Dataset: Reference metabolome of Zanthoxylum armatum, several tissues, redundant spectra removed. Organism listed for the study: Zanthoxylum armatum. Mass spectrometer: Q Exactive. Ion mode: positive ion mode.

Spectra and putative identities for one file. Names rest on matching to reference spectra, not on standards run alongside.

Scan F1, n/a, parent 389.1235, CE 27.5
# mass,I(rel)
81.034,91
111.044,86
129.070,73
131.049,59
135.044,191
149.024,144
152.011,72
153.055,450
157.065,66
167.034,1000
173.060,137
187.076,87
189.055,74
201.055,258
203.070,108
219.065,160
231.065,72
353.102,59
Likely formula C20H20O8 ([M+H]+, ion C20H21O8+). Class: Furanoid lignans. Confidence 0.99.

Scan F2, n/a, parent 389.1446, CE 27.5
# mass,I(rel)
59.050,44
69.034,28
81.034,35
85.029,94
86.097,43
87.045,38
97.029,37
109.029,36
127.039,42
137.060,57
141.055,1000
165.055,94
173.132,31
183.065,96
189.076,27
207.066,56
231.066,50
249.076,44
Likely formula C17H24O10 ([M+H]+, ion C17H25O10+). Confidence 0.97.

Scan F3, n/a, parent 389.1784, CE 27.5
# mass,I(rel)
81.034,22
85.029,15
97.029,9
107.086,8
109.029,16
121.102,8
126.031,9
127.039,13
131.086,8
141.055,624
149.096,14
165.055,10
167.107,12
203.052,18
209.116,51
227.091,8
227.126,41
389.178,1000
Likely formula C16H30O9 ([M+Na]+, ion C16H30NaO9+). Confidence 0.98.

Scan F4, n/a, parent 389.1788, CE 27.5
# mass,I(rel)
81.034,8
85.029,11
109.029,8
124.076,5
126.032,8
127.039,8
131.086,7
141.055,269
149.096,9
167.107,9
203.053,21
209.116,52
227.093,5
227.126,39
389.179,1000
Likely formula C16H30O9 ([M+Na]+, ion C16H30NaO9+). Confidence 0.98.

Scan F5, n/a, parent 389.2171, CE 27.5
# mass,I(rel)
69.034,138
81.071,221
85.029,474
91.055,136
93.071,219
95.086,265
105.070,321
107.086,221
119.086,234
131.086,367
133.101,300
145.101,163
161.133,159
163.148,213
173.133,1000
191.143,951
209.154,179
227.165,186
Best formula C19H32O8 as [M+H]+; not identified further.

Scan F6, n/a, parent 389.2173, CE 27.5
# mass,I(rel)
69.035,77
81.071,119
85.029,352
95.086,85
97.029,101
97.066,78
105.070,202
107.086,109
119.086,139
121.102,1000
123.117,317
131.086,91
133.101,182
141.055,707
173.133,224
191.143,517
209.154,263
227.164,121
Likely formula C19H32O8 ([M+H]+, ion C19H33O8+). Confidence 0.91.

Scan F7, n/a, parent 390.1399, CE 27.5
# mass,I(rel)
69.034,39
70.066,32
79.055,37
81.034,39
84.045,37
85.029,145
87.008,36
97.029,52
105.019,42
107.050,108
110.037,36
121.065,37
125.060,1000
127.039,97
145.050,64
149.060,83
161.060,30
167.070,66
Likely formula C16H20O10 ([M+NH4]+, ion C16H24NO10+). Class: Organooxygen compounds. Confidence 1.00.

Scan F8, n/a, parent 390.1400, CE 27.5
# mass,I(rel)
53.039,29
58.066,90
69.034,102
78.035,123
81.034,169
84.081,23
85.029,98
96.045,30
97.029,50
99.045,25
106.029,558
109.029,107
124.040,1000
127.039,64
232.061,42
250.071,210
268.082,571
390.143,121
Likely formula C16H23NO10 ([M+H]+, ion C16H24NO10+). Confidence 0.98.
Chance of each structure for C16H23NO10 [M+H]+: O=C(OCC1OC(OCC(O)C(O)CO)C(O)C(O)C1O)c1cccnc1 (in silico), p=0.22; other, p=0.78

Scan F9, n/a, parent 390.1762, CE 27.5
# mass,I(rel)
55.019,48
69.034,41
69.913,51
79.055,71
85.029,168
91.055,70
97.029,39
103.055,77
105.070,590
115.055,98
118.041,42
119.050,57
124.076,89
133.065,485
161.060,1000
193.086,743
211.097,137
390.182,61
Syringin, C17H24O9, [M+NH4]+, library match (level 2). SMILES COc1cc(C=CCO)cc(OC)c1OC1OC(CO)C(O)C(O)C1O Stereochemistry is not determined. Class: Organooxygen compounds.

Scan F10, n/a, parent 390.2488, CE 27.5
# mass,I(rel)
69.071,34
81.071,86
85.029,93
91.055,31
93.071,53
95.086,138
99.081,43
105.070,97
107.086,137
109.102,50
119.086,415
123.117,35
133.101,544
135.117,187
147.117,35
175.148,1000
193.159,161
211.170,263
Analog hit: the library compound | CC(=O)CCC1=C(C)C(OC2OC(CO)C(O)C(O)C2O)C(O)CC1(C)C | [M+NH4]+ | delta -15.9949 | -O. That gives C19H32O7 ([M+NH4]+). The scaffold is a hypothesis.

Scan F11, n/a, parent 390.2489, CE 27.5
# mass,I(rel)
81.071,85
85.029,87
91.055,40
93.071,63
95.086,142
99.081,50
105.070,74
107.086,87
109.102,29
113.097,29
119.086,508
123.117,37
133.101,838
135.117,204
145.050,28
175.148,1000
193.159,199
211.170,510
Composition C19H36NO7+; not identified further. Class: Prenol lipids. Confidence 1.00.

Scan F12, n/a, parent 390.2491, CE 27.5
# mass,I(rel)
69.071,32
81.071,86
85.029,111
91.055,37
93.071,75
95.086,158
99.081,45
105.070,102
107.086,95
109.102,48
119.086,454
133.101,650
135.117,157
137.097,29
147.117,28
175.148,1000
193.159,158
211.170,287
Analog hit: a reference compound | CC(=O)CCC1=C(C)C(OC2OC(CO)C(O)C(O)C2O)C(O)CC1(C)C | [M+NH4]+ | delta -15.9949 | -O. Ion C19H36NO7+, neutral C19H32O7. Treat the relationship as a lead only.

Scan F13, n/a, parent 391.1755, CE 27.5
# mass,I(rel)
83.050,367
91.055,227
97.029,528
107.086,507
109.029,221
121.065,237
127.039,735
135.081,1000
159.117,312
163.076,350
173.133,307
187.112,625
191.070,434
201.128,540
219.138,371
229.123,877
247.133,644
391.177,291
Composition C21H27O7+; not identified further. Confidence 0.98.

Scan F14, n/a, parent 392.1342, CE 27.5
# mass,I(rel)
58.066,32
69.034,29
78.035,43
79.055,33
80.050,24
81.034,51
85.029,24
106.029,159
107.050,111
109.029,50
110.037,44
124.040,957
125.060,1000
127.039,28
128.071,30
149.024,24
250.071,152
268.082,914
Composition C19H22NO8+; not identified further. Class: Organooxygen compounds. Confidence 0.99.

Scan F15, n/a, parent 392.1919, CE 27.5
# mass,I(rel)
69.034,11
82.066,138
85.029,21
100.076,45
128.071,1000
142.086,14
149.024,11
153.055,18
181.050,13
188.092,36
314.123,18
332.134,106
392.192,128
Tentative composition C17H30NO9+. Confidence 0.58.

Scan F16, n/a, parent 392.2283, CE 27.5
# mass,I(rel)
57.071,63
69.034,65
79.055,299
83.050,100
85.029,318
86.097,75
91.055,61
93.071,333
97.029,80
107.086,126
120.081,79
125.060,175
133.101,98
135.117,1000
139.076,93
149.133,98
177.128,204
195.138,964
Composition C18H34NO8+; not identified further. Class: Fatty Acyls. Confidence 1.00.

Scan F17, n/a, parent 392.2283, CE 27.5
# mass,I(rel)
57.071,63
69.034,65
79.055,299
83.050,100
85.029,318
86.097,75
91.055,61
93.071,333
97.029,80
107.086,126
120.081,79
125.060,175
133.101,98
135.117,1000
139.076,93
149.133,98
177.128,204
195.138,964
Composition C18H34NO8+; not identified further. Class: Fatty Acyls. Confidence 1.00.

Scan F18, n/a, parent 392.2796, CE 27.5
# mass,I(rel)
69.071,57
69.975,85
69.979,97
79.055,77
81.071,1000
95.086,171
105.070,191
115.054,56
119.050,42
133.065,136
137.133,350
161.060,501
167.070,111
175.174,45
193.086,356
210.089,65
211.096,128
Tentative composition C23H38NO4+. Confidence 0.87.

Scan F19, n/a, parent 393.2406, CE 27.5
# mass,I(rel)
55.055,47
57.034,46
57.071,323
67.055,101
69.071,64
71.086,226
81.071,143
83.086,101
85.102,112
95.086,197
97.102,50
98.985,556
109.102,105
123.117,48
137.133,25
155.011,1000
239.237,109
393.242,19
Composition C19H38O6P+; not identified further. Class: Glycerophospholipids. Confidence 1.00.
Chance of each structure for C19H37O6P [M+H]+: CPA(16:0/0:0), CCCCCCCCCCCCCCCC(=O)OCC1COP(=O)(O)O1, p=0.30; other, p=0.70

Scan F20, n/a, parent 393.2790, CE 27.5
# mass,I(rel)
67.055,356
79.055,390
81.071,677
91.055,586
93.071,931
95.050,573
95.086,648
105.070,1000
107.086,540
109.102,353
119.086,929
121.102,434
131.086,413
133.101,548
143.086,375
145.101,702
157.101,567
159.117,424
Composition C27H37O2+; not identified further. Class: Prenol lipids. Confidence 0.90.

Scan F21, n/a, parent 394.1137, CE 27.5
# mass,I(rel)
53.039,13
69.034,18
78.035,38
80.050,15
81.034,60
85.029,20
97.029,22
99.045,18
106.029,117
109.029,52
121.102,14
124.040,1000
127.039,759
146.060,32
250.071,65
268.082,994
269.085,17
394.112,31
Composition C18H20NO9+; not identified further. Confidence 0.99.

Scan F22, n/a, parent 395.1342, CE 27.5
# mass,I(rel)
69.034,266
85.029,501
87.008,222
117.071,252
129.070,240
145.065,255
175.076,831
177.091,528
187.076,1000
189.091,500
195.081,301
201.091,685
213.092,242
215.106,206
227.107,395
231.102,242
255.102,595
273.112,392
Composition C19H23O9+; not identified further. Confidence 0.99.

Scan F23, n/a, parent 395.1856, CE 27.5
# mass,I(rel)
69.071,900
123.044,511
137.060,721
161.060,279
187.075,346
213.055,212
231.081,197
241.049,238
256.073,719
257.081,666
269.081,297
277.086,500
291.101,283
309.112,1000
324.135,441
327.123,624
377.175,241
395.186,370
Composition C24H27O5+; not identified further. Confidence 0.97.

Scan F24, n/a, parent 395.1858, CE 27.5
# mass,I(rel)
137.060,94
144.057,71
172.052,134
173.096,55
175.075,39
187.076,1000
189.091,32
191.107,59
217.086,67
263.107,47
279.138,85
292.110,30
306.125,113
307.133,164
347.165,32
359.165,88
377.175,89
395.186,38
Composition C24H27O5+; not identified further. Confidence 0.94.

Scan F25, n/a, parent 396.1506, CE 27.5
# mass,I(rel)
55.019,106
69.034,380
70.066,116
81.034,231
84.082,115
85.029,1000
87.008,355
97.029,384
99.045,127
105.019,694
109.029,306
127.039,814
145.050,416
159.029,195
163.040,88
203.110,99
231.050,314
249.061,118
Likely formula C15H22O11 ([M+NH4]+, ion C15H26NO11+). Confidence 0.97.

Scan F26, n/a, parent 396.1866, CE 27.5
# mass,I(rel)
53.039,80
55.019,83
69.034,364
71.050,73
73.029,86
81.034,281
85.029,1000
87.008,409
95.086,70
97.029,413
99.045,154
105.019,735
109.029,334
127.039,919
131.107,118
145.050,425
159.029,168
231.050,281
Likely formula C16H26O10 ([M+NH4]+, ion C16H30NO10+). Confidence 0.99.
Chance of each structure for C16H26O10 [M+NH4]+: CCCCCCC(=O)OC1OC(COC(=O)CC(=O)O)C(O)C(O)C1O (in silico), p=0.17; other, p=0.83

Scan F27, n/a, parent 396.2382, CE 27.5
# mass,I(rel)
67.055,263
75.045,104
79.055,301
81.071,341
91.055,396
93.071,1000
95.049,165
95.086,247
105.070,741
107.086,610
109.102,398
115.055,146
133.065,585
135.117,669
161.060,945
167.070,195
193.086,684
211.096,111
Likely formula C21H30O6 ([M+NH4]+, ion C21H34NO6+). Class: Benzene and substituted derivatives. Confidence 0.96.

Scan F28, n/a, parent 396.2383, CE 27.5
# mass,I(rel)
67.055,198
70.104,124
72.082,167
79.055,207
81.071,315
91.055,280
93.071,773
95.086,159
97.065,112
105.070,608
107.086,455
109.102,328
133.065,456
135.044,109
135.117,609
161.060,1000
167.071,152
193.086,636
Likely formula C21H30O6 ([M+NH4]+, ion C21H34NO6+). Class: Benzene and substituted derivatives. Confidence 0.95.

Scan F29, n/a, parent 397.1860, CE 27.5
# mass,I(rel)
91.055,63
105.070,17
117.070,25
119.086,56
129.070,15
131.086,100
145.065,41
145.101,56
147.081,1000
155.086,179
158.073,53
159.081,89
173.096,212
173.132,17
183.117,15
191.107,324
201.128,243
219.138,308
Composition C20H29O8+; not identified further. Confidence 0.96.
